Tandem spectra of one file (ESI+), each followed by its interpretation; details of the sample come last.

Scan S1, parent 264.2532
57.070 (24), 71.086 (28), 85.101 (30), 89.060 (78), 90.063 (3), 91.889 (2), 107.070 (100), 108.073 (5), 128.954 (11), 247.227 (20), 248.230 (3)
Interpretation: Ion C14H34NO3+, likely [M+NH4]+ of C14H30O3; structure open. (p = 0.95). RT 5.4 min.
Candidates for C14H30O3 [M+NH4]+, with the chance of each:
- 2-(2-decoxyethoxy)ethanol, CCCCCCCCCCOCCOCCO: 0.24
- 2-[2-(8-methylnonoxy)ethoxy]ethanol, CC(C)CCCCCCCOCCOCCO: 0.08
- 2-[2-(7-methylnonoxy)ethoxy]ethanol, CCC(C)CCCCCCOCCOCCO: 0.04
- none of these: 0.64
Peak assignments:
- 247.227 = C14H31O3+
- 107.070 = C4H11O3+
- 85.101 = C6H13+
- 71.086 = C5H11+
- 57.070 = C4H9+

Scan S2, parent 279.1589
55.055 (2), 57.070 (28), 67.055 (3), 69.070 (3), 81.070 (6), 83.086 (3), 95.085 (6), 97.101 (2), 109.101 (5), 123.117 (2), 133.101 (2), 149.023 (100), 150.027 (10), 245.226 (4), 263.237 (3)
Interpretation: Formula C16H22O4, ion [M+H]+. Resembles Dibutyl phthalate (CCCCOC(=O)c1ccccc1C(=O)OCCCC) but not peak for peak; possibly an isomer. Ambiguous: O=C1CCC2(CC1)OOC1(O2)C2CC3CC(C2)CC1C3 fits too. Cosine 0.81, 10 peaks. RT 5.8 min.
Peak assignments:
- 149.023 = C8H5O3+
- 133.101 = C10H13+
- 123.117 = C9H15+
- 109.101 = C8H13+
- 95.085 = C7H11+
- 81.070 = C6H9+
- 69.070 = C5H9+
- 67.055 = C5H7+
- 57.070 = C4H9+
- 55.055 = C4H7+

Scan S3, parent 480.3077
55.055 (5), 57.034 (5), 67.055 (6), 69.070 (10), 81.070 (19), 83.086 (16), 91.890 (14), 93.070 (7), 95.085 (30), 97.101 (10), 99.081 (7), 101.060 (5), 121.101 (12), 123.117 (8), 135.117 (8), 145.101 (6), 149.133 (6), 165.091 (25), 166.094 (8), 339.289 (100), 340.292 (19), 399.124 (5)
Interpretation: LPE 18:1, C23H46NO7P, [M+H]+; lysophosphatidylethanolamine by its class-specific fragments. RT 5.3 min.
Peak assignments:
- 339.289 = C21H39O3+
- 165.091 = C10H13O2+
- 149.133 = C11H17+
- 145.101 = C11H13+
- 135.117 = C10H15+
- 123.117 = C9H15+
- 121.101 = C9H13+
- 101.060 = C5H9O2+
- 99.081 = C6H11O+
- 97.101 = C7H13+
- 95.085 = C7H11+
- 93.070 = C7H9+
- 83.086 = C6H11+
- 81.070 = C6H9+
- 69.070 = C5H9+
- 67.055 = C5H7+
- 57.034 = C3H5O+
- 55.055 = C4H7+

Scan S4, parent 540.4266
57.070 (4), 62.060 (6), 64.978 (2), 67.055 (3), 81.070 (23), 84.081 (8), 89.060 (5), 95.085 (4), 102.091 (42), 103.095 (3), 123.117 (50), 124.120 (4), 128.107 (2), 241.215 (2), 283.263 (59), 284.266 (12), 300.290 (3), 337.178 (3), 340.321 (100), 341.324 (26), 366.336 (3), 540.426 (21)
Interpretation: Ion C31H58NO6+, likely [M+H]+ of C31H57NO6; structure open. (p = 0.93). RT 5.7 min.
Candidates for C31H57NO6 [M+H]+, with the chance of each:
- CCCCCCCCCCCCCCCC(=O)OCCN1C(C)(C)CC(OC(=O)CCC(=O)O)CC1(C)C (in silico): 0.23
- none of these: 0.77
Peak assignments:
- 540.426 = C31H58NO6+ precursor
- 340.321 = C21H42NO2+
- 283.263 = C18H35O2+
- 123.117 = C9H15+
- 102.091 = C5H12NO+
- 84.081 = C5H10N+
- 81.070 = C6H9+
- 62.060 = C2H8NO+
- 57.070 = C4H9+

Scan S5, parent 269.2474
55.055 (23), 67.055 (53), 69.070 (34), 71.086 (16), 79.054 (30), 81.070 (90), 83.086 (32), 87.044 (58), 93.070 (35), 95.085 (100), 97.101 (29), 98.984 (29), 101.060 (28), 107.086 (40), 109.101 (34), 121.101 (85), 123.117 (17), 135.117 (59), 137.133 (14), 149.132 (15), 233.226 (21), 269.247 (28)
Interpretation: Ion formula C17H33O2+; adduct and structure open. (p = 1.00). RT 5.3 min.
Peak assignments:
- 269.247 = C17H33O2+ precursor
- 233.226 = C17H29+
- 137.133 = C10H17+
- 135.117 = C10H15+
- 123.117 = C9H15+
- 121.101 = C9H13+
- 109.101 = C8H13+
- 107.086 = C8H11+
- 101.060 = C5H9O2+
- 97.101 = C7H13+
- 95.085 = C7H11+
- 93.070 = C7H9+
- 87.044 = C4H7O2+
- 83.086 = C6H11+
- 81.070 = C6H9+
- 79.054 = C6H7+
- 71.086 = C5H11+
- 69.070 = C5H9+
- 67.055 = C5H7+
- 55.055 = C4H7+

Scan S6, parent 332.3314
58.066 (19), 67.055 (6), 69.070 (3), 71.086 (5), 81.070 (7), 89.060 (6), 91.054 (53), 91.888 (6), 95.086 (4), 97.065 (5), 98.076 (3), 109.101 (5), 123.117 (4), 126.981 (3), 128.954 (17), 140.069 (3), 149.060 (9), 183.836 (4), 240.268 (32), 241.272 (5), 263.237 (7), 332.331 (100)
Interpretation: Ion formula C23H42N+; adduct and structure open. (p = 1.00). RT 5.4 min.
Peak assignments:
- 332.331 = C23H42N+ precursor
- 240.268 = C16H34N+
- 123.117 = C9H15+
- 109.101 = C8H13+
- 95.086 = C7H11+
- 91.054 = C7H7+
- 81.070 = C6H9+
- 71.086 = C5H11+
- 69.070 = C5H9+
- 67.055 = C5H7+
- 58.066 = C3H8N+

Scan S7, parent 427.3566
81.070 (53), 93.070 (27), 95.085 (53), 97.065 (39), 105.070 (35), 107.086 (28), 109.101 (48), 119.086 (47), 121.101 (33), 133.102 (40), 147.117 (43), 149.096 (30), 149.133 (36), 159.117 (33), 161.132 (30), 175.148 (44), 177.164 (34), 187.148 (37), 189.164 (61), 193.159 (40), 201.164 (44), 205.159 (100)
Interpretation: Ion formula C29H47O2+; adduct and structure open. Likely class: Prenol lipids. (p = 1.00). RT 5.5 min.
Peak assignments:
- 205.159 = C14H21O+
- 201.164 = C15H21+
- 193.159 = C13H21O+
- 189.164 = C14H21+
- 187.148 = C14H19+
- 177.164 = C13H21+
- 175.148 = C13H19+
- 161.132 = C12H17+
- 159.117 = C12H15+
- 149.133 = C11H17+
- 149.096 = C10H13O+
- 147.117 = C11H15+
- 133.102 = C10H13+
- 121.101 = C9H13+
- 119.086 = C9H11+
- 109.101 = C8H13+
- 107.086 = C8H11+
- 105.070 = C8H9+
- 97.065 = C6H9O+
- 95.085 = C7H11+
- 93.070 = C7H9+
- 81.070 = C6H9+

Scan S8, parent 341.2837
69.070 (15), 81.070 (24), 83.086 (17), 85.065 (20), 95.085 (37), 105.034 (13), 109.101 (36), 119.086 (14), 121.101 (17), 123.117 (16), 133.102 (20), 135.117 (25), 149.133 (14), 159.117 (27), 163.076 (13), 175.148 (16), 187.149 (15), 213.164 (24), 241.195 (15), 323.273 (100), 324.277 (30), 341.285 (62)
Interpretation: Ion formula C24H37O+; adduct and structure open. Likely class: Steroids and steroid derivatives. (p = 1.00). RT 5.8 min.
Peak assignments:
- 341.285 = C24H37O+ precursor
- 323.273 = C24H35+
- 241.195 = C18H25+
- 213.164 = C16H21+
- 187.149 = C14H19+
- 175.148 = C13H19+
- 159.117 = C12H15+
- 149.133 = C11H17+
- 135.117 = C10H15+
- 133.102 = C10H13+
- 123.117 = C9H15+
- 121.101 = C9H13+
- 119.086 = C9H11+
- 109.101 = C8H13+
- 105.034 = C7H5O+
- 95.085 = C7H11+
- 85.065 = C5H9O+
- 83.086 = C6H11+
- 81.070 = C6H9+
- 69.070 = C5H9+

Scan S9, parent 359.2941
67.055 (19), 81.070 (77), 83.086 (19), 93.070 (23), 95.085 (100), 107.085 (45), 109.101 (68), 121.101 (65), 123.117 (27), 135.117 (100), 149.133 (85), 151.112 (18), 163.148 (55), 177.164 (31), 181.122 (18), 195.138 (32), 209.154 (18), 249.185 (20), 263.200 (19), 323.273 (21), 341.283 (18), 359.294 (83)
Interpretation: Putatively Lithocholic acid (C24H40O3, [M+H-H2O]+): CC(CCC(=O)O)C1CCC2C3CCC4CC(O)CCC4(C)C3CCC12C. RT 5.8 min.
Peak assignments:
- 359.294 = C24H39O2+ precursor
- 341.283 = C24H37O+
- 323.273 = C24H35+
- 263.200 = C17H27O2+
- 249.185 = C16H25O2+
- 209.154 = C13H21O2+
- 195.138 = C12H19O2+
- 181.122 = C11H17O2+
- 177.164 = C13H21+
- 163.148 = C12H19+
- 151.112 = C10H15O+
- 149.133 = C11H17+
- 135.117 = C10H15+
- 123.117 = C9H15+
- 121.101 = C9H13+
- 109.101 = C8H13+
- 107.085 = C8H11+
- 95.085 = C7H11+
- 93.070 = C7H9+
- 83.086 = C6H11+
- 81.070 = C6H9+
- 67.055 = C5H7+

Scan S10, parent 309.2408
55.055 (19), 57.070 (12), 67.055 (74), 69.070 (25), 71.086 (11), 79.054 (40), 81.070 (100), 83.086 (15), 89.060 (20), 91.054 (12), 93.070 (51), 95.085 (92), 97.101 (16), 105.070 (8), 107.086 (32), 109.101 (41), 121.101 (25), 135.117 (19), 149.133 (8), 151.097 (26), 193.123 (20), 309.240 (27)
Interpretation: Ion formula C19H33O3+; adduct and structure open. (p = 1.00). RT 5.3 min.
Candidates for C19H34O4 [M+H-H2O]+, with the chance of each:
- Avocadyne Acetate, C#CCCCCCCCCCCCC(O)CC(O)COC(C)=O: 0.11
- none of these: 0.89
Peak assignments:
- 309.240 = C19H33O3+ precursor
- 193.123 = C12H17O2+
- 149.133 = C11H17+
- 135.117 = C10H15+
- 121.101 = C9H13+
- 109.101 = C8H13+
- 107.086 = C8H11+
- 105.070 = C8H9+
- 97.101 = C7H13+
- 95.085 = C7H11+
- 93.070 = C7H9+
- 91.054 = C7H7+
- 83.086 = C6H11+
- 81.070 = C6H9+
- 79.054 = C6H7+
- 71.086 = C5H11+
- 69.070 = C5H9+
- 67.055 = C5H7+
- 57.070 = C4H9+
- 55.055 = C4H7+

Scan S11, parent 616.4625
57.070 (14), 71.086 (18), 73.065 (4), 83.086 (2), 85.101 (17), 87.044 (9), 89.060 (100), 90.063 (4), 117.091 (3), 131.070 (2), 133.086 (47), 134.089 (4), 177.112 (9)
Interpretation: Ion C30H66NO11+, likely [M+NH4]+ of C30H62O11; structure open. (p = 0.99). RT 5.3 min.
Candidates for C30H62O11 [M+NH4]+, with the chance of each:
- CCCCCCCCCCOCCOCCOCCOCCOCCOCCOCCOCCOCCOCCO: 0.46
- none of these: 0.54
Peak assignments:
- 177.112 = C8H17O4+
- 133.086 = C6H13O3+
- 89.060 = C4H9O2+
- 87.044 = C4H7O2+
- 85.101 = C6H13+
- 71.086 = C5H11+
- 57.070 = C4H9+

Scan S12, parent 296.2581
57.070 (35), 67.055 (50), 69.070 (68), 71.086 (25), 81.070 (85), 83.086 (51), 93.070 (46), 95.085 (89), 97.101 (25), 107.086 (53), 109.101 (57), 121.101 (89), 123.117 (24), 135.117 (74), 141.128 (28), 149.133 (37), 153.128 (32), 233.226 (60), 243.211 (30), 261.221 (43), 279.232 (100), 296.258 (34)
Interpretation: Ion formula C18H34NO2+; adduct and structure open. (p = 1.00). RT 5.5 min.
Peak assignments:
- 296.258 = C18H34NO2+ precursor
- 279.232 = C18H31O2+
- 261.221 = C18H29O+
- 243.211 = C18H27+
- 233.226 = C17H29+
- 153.128 = C10H17O+
- 149.133 = C11H17+
- 141.128 = C9H17O+
- 135.117 = C10H15+
- 123.117 = C9H15+
- 121.101 = C9H13+
- 109.101 = C8H13+
- 107.086 = C8H11+
- 97.101 = C7H13+
- 95.085 = C7H11+
- 93.070 = C7H9+
- 83.086 = C6H11+
- 81.070 = C6H9+
- 71.086 = C5H11+
- 69.070 = C5H9+
- 67.055 = C5H7+
- 57.070 = C4H9+

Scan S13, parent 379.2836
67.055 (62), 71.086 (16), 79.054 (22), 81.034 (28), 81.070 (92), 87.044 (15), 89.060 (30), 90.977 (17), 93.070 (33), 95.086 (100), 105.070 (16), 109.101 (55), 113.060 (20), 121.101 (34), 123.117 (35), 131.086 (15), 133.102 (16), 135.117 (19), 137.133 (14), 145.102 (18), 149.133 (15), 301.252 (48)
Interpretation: Ion C23H39O4+, likely [M+H]+ of C23H38O4; structure open. (p = 0.81). RT 5.5 min.
Candidates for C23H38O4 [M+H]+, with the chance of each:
- Persenone A, CCCCCC=CCC=CCCCCCC=CC(=O)CC(O)COC(C)=O: 0.18
- none of these: 0.82
Peak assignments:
- 301.252 = C21H33O+
- 149.133 = C11H17+
- 145.102 = C11H13+
- 137.133 = C10H17+
- 135.117 = C10H15+
- 133.102 = C10H13+
- 131.086 = C10H11+
- 123.117 = C9H15+
- 121.101 = C9H13+
- 113.060 = C6H9O2+
- 109.101 = C8H13+
- 105.070 = C8H9+
- 95.086 = C7H11+
- 93.070 = C7H9+
- 87.044 = C4H7O2+
- 81.070 = C6H9+
- 81.034 = C5H5O+
- 79.054 = C6H7+
- 71.086 = C5H11+
- 67.055 = C5H7+

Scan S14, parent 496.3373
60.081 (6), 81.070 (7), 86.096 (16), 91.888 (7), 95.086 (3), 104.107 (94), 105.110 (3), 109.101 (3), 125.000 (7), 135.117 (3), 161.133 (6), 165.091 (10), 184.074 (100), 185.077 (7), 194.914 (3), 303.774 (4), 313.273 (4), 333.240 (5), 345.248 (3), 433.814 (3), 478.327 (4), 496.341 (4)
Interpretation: Ion formula C24H51NO7P+; adduct and structure open. (p = 1.00). RT 5.3 min.
Peak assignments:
- 496.341 = C24H51NO7P+ precursor
- 313.273 = C19H37O3+
- 184.074 = C5H15NO4P+
- 165.091 = C10H13O2+
- 161.133 = C12H17+
- 125.000 = C2H6O4P+
- 104.107 = C5H14NO+
- 86.096 = C5H12N+
- 81.070 = C6H9+
- 60.081 = C3H10N+

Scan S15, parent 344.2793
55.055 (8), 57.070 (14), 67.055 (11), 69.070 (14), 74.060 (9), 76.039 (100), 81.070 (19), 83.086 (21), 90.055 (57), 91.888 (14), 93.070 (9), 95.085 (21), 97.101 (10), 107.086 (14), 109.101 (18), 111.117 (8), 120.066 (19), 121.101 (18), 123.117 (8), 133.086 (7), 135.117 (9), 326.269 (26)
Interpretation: Ion formula C19H38NO4+; adduct and structure open. Likely class: Carboxylic acids and derivatives. (p = 1.00). RT 5.8 min.
Peak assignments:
- 326.269 = C19H36NO3+
- 135.117 = C10H15+
- 123.117 = C9H15+
- 121.101 = C9H13+
- 120.066 = C4H10NO3+
- 111.117 = C8H15+
- 109.101 = C8H13+
- 107.086 = C8H11+
- 97.101 = C7H13+
- 95.085 = C7H11+
- 93.070 = C7H9+
- 90.055 = C3H8NO2+
- 83.086 = C6H11+
- 81.070 = C6H9+
- 76.039 = C2H6NO2+
- 74.060 = C3H8NO+
- 69.070 = C5H9+
- 67.055 = C5H7+
- 57.070 = C4H9+
- 55.055 = C4H7+

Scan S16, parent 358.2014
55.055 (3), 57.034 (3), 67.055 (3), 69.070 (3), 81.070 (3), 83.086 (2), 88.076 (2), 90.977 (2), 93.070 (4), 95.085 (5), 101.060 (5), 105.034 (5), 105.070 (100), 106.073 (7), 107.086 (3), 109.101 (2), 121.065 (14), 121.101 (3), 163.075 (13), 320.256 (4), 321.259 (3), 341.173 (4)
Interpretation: Ion C21H28NO4+, likely [M+NH4]+ of C21H24O4; structure open. (p = 0.96). RT 5.6 min.
Candidates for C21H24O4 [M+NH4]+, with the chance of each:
- 3,9-bis(4-methylphenyl)-2,4,8,10-tetraoxaspiro[5.5]undecane, Cc1ccc(C2OCC3(CO2)COC(c2ccc(C)cc2)OC3)cc1: 0.26
- Cc1ccc(C2OC(C)C3OC(c4ccc(C)cc4)OCC3O2)cc1: 0.10
- 3,9-bis(2-methylphenyl)-2,4,8,10-tetraoxaspiro[5.5]undecane, Cc1ccccc1C1OCC2(CO1)COC(c1ccccc1C)OC2: 0.08
- 3,9-bis(3-methylphenyl)-2,4,8,10-tetraoxaspiro[5.5]undecane, Cc1cccc(C2OCC3(CO2)COC(c2cccc(C)c2)OC3)c1: 0.08
- none of these: 0.48
Peak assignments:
- 163.075 = C10H11O2+
- 121.065 = C8H9O+
- 105.070 = C8H9+
- 105.034 = C7H5O+
- 101.060 = C5H9O2+
- 95.085 = C7H11+

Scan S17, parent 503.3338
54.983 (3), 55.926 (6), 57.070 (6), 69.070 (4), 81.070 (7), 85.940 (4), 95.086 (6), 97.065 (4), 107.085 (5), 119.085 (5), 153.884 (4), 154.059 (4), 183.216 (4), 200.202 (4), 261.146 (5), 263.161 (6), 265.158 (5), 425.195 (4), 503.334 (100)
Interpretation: Ion formula C28H48NaO6+; adduct and structure open. (p = 0.94). RT 5.7 min.
Peak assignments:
- 503.334 = C28H48NaO6+ precursor
- 265.158 = C19H21O+
- 263.161 = C14H24NaO3+
- 261.146 = C14H22NaO3+
- 119.085 = C9H11+
- 107.085 = C8H11+
- 97.065 = C6H9O+
- 95.086 = C7H11+
- 81.070 = C6H9+
- 69.070 = C5H9+
- 57.070 = C4H9+

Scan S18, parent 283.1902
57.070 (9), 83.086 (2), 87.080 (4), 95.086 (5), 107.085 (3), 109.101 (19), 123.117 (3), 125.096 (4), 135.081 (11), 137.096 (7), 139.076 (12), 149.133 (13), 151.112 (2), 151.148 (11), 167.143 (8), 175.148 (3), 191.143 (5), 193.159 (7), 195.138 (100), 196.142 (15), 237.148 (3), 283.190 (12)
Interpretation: Ion C16H27O4+, likely [M+H]+ of C16H26O4; structure open. (p = 0.95). RT 5.2 min.
Peak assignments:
- 283.190 = C16H27O4+ precursor
- 195.138 = C12H19O2+
- 193.159 = C13H21O+
- 191.143 = C13H19O+
- 167.143 = C11H19O+
- 151.148 = C11H19+
- 149.133 = C11H17+
- 139.076 = C8H11O2+
- 137.096 = C9H13O+
- 135.081 = C9H11O+
- 125.096 = C8H13O+
- 109.101 = C8H13+
- 95.086 = C7H11+
- 87.080 = C5H11O+
- 57.070 = C4H9+

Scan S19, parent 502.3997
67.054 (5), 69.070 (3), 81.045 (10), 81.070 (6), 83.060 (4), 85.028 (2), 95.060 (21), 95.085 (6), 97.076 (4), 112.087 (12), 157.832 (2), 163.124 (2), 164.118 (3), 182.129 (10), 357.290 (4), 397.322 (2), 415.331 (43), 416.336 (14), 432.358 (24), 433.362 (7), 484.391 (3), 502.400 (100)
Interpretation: Ion formula C30H52N3O3+; adduct and structure open. (p = 0.96). RT 5.2 min.
Peak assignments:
- 502.400 = C30H52N3O3+ precursor
- 484.391 = C30H50N3O2+
- 432.358 = C26H46N3O2+
- 415.331 = C26H43N2O2+
- 397.322 = C26H41N2O+
- 357.290 = C23H37N2O+
- 182.129 = C9H16N3O+
- 164.118 = C9H14N3+
- 112.087 = C5H10N3+
- 97.076 = C5H9N2+
- 95.085 = C7H11+
- 95.060 = C5H7N2+
- 85.028 = C4H5O2+
- 83.060 = C4H7N2+
- 81.070 = C6H9+
- 81.045 = C4H5N2+
- 69.070 = C5H9+
- 67.054 = C5H7+

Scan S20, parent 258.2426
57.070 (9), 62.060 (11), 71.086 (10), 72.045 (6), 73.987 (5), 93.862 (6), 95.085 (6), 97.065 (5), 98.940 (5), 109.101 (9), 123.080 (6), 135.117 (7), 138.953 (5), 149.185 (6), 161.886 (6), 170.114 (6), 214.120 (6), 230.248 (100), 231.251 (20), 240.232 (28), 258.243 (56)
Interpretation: Ion C15H32NO2+, likely [M+H]+ of C15H31NO2; structure open. (p = 0.88). RT 5.5 min.
Candidates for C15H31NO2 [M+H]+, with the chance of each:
- CCCCCCCCCCCCN(C=O)CCO (in silico): 0.20
- none of these: 0.80
Peak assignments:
- 258.243 = C15H32NO2+ precursor
- 240.232 = C15H30NO+
- 230.248 = C14H32NO+
- 135.117 = C10H15+
- 123.080 = C8H11O+
- 109.101 = C8H13+
- 97.065 = C6H9O+
- 95.085 = C7H11+
- 72.045 = C3H6NO+
- 71.086 = C5H11+
- 62.060 = C2H8NO+
- 57.070 = C4H9+

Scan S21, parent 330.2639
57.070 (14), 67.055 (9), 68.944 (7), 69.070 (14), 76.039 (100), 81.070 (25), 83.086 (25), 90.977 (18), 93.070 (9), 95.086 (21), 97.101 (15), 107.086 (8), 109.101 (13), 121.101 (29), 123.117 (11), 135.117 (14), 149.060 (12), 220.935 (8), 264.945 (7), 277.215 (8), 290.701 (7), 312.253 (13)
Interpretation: Ion formula C18H36NO4+; adduct and structure open. Likely class: Carboxylic acids and derivatives. (p = 1.00). RT 5.6 min.
Peak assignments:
- 312.253 = C18H34NO3+
- 149.060 = C9H9O2+
- 135.117 = C10H15+
- 123.117 = C9H15+
- 121.101 = C9H13+
- 109.101 = C8H13+
- 107.086 = C8H11+
- 97.101 = C7H13+
- 95.086 = C7H11+
- 93.070 = C7H9+
- 83.086 = C6H11+
- 81.070 = C6H9+
- 76.039 = C2H6NO2+
- 69.070 = C5H9+
- 67.055 = C5H7+
- 57.070 = C4H9+

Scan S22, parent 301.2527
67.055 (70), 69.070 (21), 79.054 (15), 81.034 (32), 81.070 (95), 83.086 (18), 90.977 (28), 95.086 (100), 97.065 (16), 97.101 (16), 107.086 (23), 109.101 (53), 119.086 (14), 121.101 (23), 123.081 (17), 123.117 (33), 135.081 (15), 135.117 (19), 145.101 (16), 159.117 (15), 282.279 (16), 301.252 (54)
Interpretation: Ion formula C21H33O+; adduct and structure open. (p = 0.99). RT 5.5 min.
Peak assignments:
- 301.252 = C21H33O+ precursor
- 159.117 = C12H15+
- 145.101 = C11H13+
- 135.117 = C10H15+
- 135.081 = C9H11O+
- 123.117 = C9H15+
- 123.081 = C8H11O+
- 121.101 = C9H13+
- 119.086 = C9H11+
- 109.101 = C8H13+
- 107.086 = C8H11+
- 97.101 = C7H13+
- 97.065 = C6H9O+
- 95.086 = C7H11+
- 83.086 = C6H11+
- 81.070 = C6H9+
- 81.034 = C5H5O+
- 79.054 = C6H7+
- 69.070 = C5H9+
- 67.055 = C5H7+

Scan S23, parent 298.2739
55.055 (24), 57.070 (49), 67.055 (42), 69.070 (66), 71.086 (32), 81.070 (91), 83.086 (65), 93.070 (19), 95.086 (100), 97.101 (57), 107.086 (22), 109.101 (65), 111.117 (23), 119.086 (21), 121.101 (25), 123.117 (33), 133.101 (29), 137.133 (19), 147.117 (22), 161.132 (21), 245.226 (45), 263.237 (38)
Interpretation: Ion formula C18H36NO2+; adduct and structure open. (p = 1.00). RT 5.7 min.
Peak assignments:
- 263.237 = C18H31O+
- 245.226 = C18H29+
- 161.132 = C12H17+
- 147.117 = C11H15+
- 137.133 = C10H17+
- 133.101 = C10H13+
- 123.117 = C9H15+
- 121.101 = C9H13+
- 119.086 = C9H11+
- 111.117 = C8H15+
- 109.101 = C8H13+
- 107.086 = C8H11+
- 97.101 = C7H13+
- 95.086 = C7H11+
- 93.070 = C7H9+
- 83.086 = C6H11+
- 81.070 = C6H9+
- 71.086 = C5H11+
- 69.070 = C5H9+
- 67.055 = C5H7+
- 57.070 = C4H9+
- 55.055 = C4H7+

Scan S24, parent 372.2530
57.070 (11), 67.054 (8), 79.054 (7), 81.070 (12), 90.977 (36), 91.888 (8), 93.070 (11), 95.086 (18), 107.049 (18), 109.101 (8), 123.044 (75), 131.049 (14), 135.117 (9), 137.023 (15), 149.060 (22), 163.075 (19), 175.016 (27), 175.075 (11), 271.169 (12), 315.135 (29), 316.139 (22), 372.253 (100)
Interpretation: Ion formula C23H34NO3+; adduct and structure open. (p = 0.99). RT 5.2 min.
Peak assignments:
- 372.253 = C23H34NO3+ precursor
- 271.169 = C18H23O2+
- 175.075 = C11H11O2+
- 163.075 = C10H11O2+
- 149.060 = C9H9O2+
- 137.023 = C7H5O3+
- 135.117 = C10H15+
- 131.049 = C9H7O+
- 123.044 = C7H7O2+
- 109.101 = C8H13+
- 107.049 = C7H7O+
- 95.086 = C7H11+
- 93.070 = C7H9+
- 81.070 = C6H9+
- 79.054 = C6H7+
- 67.054 = C5H7+
- 57.070 = C4H9+

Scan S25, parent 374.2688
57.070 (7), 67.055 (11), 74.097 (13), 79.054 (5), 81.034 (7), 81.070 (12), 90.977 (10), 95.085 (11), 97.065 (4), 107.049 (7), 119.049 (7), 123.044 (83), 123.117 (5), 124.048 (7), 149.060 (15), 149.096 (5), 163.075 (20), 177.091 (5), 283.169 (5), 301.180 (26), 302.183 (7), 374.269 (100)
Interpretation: Ion C23H36NO3+, likely [M+H]+ of C23H35NO3; structure open. Likely class: Phenols. (p = 0.95). RT 5.3 min.
Candidates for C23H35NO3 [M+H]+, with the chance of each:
- CC(C)CNC(=O)C=CC=CCCCCCCCCc1ccc(O)c(O)c1 (in silico): 0.20
- none of these: 0.80
Peak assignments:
- 374.269 = C23H36NO3+ precursor
- 301.180 = C19H25O3+
- 177.091 = C11H13O2+
- 163.075 = C10H11O2+
- 149.096 = C10H13O+
- 149.060 = C9H9O2+
- 123.117 = C9H15+
- 123.044 = C7H7O2+
- 119.049 = C8H7O+
- 107.049 = C7H7O+
- 97.065 = C6H9O+
- 95.085 = C7H11+
- 81.070 = C6H9+
- 81.034 = C5H5O+
- 79.054 = C6H7+
- 74.097 = C4H12N+
- 67.055 = C5H7+
- 57.070 = C4H9+

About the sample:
Source: Homo sapiens
Mass spectrometer: Q Exactive
Clinical group: schizophrenia
Method: positive mode, Q Exactive
Material: stool
Data set: Schizophrenia and aging study
